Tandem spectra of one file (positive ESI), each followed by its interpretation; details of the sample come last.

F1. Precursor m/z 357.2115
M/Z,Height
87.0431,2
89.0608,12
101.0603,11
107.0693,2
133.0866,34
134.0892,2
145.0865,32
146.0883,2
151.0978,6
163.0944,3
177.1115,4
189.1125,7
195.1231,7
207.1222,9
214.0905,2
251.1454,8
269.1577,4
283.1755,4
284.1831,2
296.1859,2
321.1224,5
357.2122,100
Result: Ion C15H33O9+, likely [M+H]+ of C15H32O9; structure open. Estimated probability 0.97. tR 128 s.
Peaks: 357.2122: precursor; 283.1755: C12H27O7+ (C3H6O2 lost); 269.1577: C11H25O7+ (C4H8O2 lost); 207.1222: C9H19O5+; 195.1231: C8H19O5+; 189.1125: C9H17O4+; 177.1115: C8H17O4+; 151.0978: C6H15O4+; 145.0865: C7H13O3+; 133.0866: C6H13O3+; 107.0693: C4H11O3+; 101.0603: C5H9O2+; 89.0608: C4H9O2+; 87.0431: C4H7O2+
Ranked candidates for C15H32O9 [M+H]+: 1,3-bis[2-[2-(2-hydroxyethoxy)ethoxy]ethoxy]propan-2-ol, OCCOCCOCCOCC(O)COCCOCCOCCO, p=8%; OCCOCCOCC(COCCOCCO)OCCOCCO, p=8%; OCCOCCOCCOCCOCCOCCOCC(O)CO, p=4%; not listed, p=80%

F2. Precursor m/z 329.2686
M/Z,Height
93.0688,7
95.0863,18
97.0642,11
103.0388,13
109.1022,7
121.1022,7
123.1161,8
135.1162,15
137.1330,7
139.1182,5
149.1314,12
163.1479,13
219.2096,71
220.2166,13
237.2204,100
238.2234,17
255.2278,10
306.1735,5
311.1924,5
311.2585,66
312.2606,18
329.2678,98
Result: The ion is C19H37O4+. Estimated probability 1.00. tR 399 s.
Peaks: 329.2678: precursor; 311.2585: C19H35O3+ (H2O lost); 237.2204: C16H29O+ (C3H8O3 lost); 219.2096: C16H27+; 163.1479: C12H19+; 149.1314: C11H17+; 137.1330: C10H17+; 135.1162: C10H15+; 123.1161: C9H15+; 121.1022: C9H13+; 109.1022: C8H13+; 103.0388: C4H7O3+; 97.0642: C6H9O+; 95.0863: C7H11+; 93.0688: C7H9+

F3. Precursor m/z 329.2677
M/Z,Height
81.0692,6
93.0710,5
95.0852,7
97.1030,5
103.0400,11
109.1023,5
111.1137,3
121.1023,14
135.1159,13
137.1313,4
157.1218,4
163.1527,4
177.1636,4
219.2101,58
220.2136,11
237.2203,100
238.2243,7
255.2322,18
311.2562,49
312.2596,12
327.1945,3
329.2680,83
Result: The ion is C19H37O4+. Estimated probability 1.00. tR 400 s.
Peaks: 329.2680: precursor; 311.2562: C19H35O3+ (H2O lost); 255.2322: C16H31O2+ (C3H6O2 lost); 237.2203: C16H29O+ (C3H8O3 lost); 219.2101: C16H27+; 177.1636: C13H21+; 135.1159: C10H15+; 121.1023: C9H13+; 109.1023: C8H13+; 103.0400: C4H7O3+; 97.1030: C7H13+; 95.0852: C7H11+; 93.0710: C7H9+; 81.0692: C6H9+

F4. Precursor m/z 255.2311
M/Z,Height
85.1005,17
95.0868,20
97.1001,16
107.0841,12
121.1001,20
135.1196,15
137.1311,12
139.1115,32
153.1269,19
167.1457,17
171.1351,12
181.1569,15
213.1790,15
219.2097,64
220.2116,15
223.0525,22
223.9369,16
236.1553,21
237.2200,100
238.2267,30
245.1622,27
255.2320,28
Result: The ion is C16H31O2+. Estimated probability 0.98. tR 428 s.
Peaks: 255.2320: precursor; 237.2200: C16H29O+ (H2O lost); 219.2097: C16H27+ (2 H2O lost); 181.1569: C12H21O+ (C4H10O lost); 153.1269: C10H17O+; 139.1115: C9H15O+; 137.1311: C10H17+; 121.1001: C9H13+; 107.0841: C8H11+; 97.1001: C7H13+; 95.0868: C7H11+; 85.1005: C6H13+
Ranked candidates for C16H30O2 [M+H]+: 5-hexadecanolide, CCCCCCCCCCCC1CCCC(=O)O1, p=15%; not listed, p=85%

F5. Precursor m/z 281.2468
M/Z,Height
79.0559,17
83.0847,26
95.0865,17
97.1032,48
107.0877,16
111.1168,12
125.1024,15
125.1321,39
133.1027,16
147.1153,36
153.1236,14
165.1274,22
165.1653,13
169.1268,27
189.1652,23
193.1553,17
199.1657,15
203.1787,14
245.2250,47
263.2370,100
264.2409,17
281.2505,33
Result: The ion is C18H33O2+. Estimated probability 0.98. tR 437 s.
Peaks: 281.2505: precursor; 263.2370: C18H31O+ (H2O lost); 245.2250: C18H29+ (2 H2O lost); 203.1787: C15H23+ (C3H10O2 lost); 165.1653: C12H21+; 165.1274: C11H17O+; 147.1153: C11H15+; 133.1027: C10H13+; 125.1321: C9H17+; 111.1168: C8H15+; 95.0865: C7H11+; 83.0847: C6H11+; 79.0559: C6H7+

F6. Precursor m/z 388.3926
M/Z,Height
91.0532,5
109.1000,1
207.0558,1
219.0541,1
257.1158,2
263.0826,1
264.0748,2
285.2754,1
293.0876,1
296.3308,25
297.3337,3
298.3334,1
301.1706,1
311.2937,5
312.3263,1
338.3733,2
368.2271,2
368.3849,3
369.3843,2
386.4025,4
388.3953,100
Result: N-Benzyldimethylstearyl ammonium, CCCCCCCCCCCCCCCCCC[N+](C)(C)Cc1ccccc1 or a close isomer (C27H50N, [M]+). Likely class: Benzene and substituted derivatives. Estimated probability 0.95. tR 446 s.
Peaks: 388.3953: precursor; 296.3308: C20H42N+ (C7H8 lost); 91.0532: C7H7+
Ranked candidates for C27H50N [M]+: N-Benzyldimethylstearyl ammonium, CCCCCCCCCCCCCCCCCC[N+](C)(C)Cc1ccccc1, p=39%; benzyl-methyl-octyl-undecylazanium, CCCCCCCCCCC[N+](C)(CCCCCCCC)Cc1ccccc1, p=4%; not listed, p=57%

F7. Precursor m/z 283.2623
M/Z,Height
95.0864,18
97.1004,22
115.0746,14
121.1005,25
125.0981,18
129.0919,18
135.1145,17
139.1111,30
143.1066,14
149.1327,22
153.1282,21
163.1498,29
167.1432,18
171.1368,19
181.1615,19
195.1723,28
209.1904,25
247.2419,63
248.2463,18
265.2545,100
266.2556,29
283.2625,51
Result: The ion is C18H35O2+. Likely class: Fatty Acyls. Estimated probability 0.99. tR 463 s.
Peaks: 283.2625: precursor; 265.2545: C18H33O+ (H2O lost); 247.2419: C18H31+ (2 H2O lost); 209.1904: C14H25O+ (C4H10O lost); 195.1723: C13H23O+ (C5H12O lost); 171.1368: C10H19O2+; 167.1432: C11H19O+; 153.1282: C10H17O+; 149.1327: C11H17+; 143.1066: C8H15O2+; 139.1111: C9H15O+; 129.0919: C7H13O2+; 125.0981: C8H13O+; 121.1005: C9H13+; 115.0746: C6H11O2+; 97.1004: C7H13+; 95.0864: C7H11+

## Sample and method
Source: Homo sapiens
MS platform: maXis
Sample metadata: method: C18 reverse phase, ESI positive, maXis; extract: ethanol-water 1:1; clinical group: healthy; material: facial skin swab
Dataset: Shiseido skin samples
MassIVE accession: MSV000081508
